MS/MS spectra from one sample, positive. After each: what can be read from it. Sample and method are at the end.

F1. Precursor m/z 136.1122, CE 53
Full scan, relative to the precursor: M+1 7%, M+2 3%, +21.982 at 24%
    136.112,100 = precursor
    121.089,69 = C8H11N+•
    112.971,5
    92.006,6
    91.055,11 = C7H7+ (loss of C2H7N)
    70.032,5
    65.099,5
    51.057,5
Result: Composition C9H14N+; not identified further. RT 4.0 min.

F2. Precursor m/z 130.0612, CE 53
    88.039,100 = C3H6NO2+ (loss of CH2N2)
    85.040,14 = C3H5N2O+ (loss of CH3NO)
    74.097,18
    71.013,77 = C3H3O2+ (loss of CH5N3)
    70.029,3
    57.070,25
Result: C4H8N3O2+; most likely C4H7N3O2 as [M+H]+. No structure assigned. RT 4.1 min.

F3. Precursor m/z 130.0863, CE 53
    88.039,100 = C3H6NO2+ (loss of C3H6)
    85.040,16
    74.097,13 = C4H12N+ (loss of C2O2)
    71.013,84 = C3H3O2+ (loss of C3H9N)
    70.029,4 = C3H4NO+ (loss of C3H8O)
    57.070,15 = C4H9+ (loss of C2H3NO2)
Result: C6H12NO2+; most likely C6H11NO2 as [M+H]+. No structure assigned. RT 4.2 min.
Chance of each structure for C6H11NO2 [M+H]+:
0.09 CC(C)NC(=O)C=CO (in silico)
0.03 3-propoxyprop-2-enamide, CCCOC=CC(N)=O
0.03 3-hydroxy-N-propylprop-2-enamide, CCCNC(=O)C=CO
0.85 other

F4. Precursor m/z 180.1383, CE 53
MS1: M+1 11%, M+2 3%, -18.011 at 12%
    180.139,17 = precursor
    162.128,100 = C11H16N+ (loss of H2O)
    147.105,6
    146.097,39 = C10H12N+ (loss of CH6O)
    132.081,5 = C9H10N+ (loss of C2H8O)
    121.089,19 = C8H11N+•
    120.081,4 = C8H10N+ (loss of C3H8O)
    113.964,6
    106.065,3
    95.050,6 = C6H7O+ (loss of C5H11N)
    92.002,5
    79.054,5 = C6H7+
    56.943,4
Result: Composition C11H18NO+; not identified further. RT 4.2 min.

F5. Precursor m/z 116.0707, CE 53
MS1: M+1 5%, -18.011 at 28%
    116.071,12 = precursor
    89.966,3
    88.039,86 = C3H6NO2+ (loss of C2H4)
    71.013,100 = C3H3O2+ (loss of C2H7N)
    70.029,5 = C3H4NO+ (loss of C2H6O)
Result: C5H10NO2+; most likely C5H9NO2 as [M+H]+. No structure assigned. RT 4.2 min.

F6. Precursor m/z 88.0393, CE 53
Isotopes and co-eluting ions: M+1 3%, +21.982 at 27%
    88.040,29 = precursor
    72.913,3
    71.013,100 = C3H3O2+ (loss of NH3)
    70.065,18
    70.029,3
Result: Composition C3H6NO2+; not identified further. RT 4.2 min.

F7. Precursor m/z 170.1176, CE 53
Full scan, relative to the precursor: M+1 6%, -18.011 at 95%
    170.118,79 = precursor
    112.076,95 = C6H10NO+ (loss of C3H6O)
    98.060,100 = C5H8NO+ (loss of C4H8O)
    95.049,38 = C6H7O+ (loss of C3H9NO)
    92.002,37
Result: Composition C9H16NO2+; not identified further. RT 4.4 min.

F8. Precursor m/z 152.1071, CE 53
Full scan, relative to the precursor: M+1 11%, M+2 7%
    152.107,100 = precursor
    134.096,20 = C9H12N+ (loss of H2O)
    124.112,23 = C8H14N+ (loss of CO)
    110.097,66 = C7H12N+ (loss of C2H2O)
    109.089,17
    108.081,41 = C7H10N+ (loss of C2H4O)
    95.073,25
    94.065,62 = C6H8N+ (loss of C3H6O)
    92.006,18
    92.001,27
    88.004,22
    78.903,15
Result: Composition C9H14NO+; not identified further. RT 4.5 min.
Chance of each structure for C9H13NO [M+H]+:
0.08 CC1CC(=O)C2=C1CCCN2
0.04 2-(1-pyrrolidinyl)-2-cyclopenten-1-one, O=C1CCC=C1N1CCCC1
0.88 other

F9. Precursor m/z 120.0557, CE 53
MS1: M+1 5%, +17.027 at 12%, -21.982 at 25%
    89.947,21
    79.029,64 = C4H3N2+ (loss of C2H3N)
    79.021,31
    71.901,17
    67.010,17
    52.019,100 = C3H2N+ (loss of C3H4N2)
Result: Composition C6H6N3+; not identified further. RT 4.5 min.

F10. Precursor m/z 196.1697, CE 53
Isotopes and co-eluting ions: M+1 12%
    196.169,29 = precursor
    138.127,24 = C9H16N+ (loss of C3H6O)
    107.936,12
    58.066,100 = C3H8N+
Result: Composition C12H22NO+; not identified further. RT 4.5 min.

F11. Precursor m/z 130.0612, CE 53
    88.039,100 = C3H6NO2+ (loss of CH2N2)
    85.040,14 = C3H5N2O+ (loss of CH3NO)
    74.096,11
    71.013,75 = C3H3O2+ (loss of CH5N3)
    70.029,3
    57.070,10
Result: C4H8N3O2+; most likely C4H7N3O2 as [M+H]+. No structure assigned. RT 4.5 min.

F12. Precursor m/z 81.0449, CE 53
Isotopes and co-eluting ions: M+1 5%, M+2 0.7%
    81.045,59 = precursor
    54.034,100 = C3H4N+ (loss of HCN)
    53.998,44
Result: C4H5N2+; most likely C4H4N2 as [M+H]+. No structure assigned. RT 4.6 min.
Chance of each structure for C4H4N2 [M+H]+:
0.30 Pyrimidine, c1cncnc1
0.17 Pyrazine, c1cnccn1
0.09 Succinonitrile, N#CCCC#N
0.08 Pyridazine, c1ccnnc1
0.06 cyclobut-3-ene-1,2-diimine, N=c1ccc1=N
0.30 other

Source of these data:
Mass spectrometer: Thermo Q Exactive Orbitrap
Study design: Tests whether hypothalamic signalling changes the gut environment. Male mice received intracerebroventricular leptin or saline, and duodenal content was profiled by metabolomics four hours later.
Run type: blank
Study: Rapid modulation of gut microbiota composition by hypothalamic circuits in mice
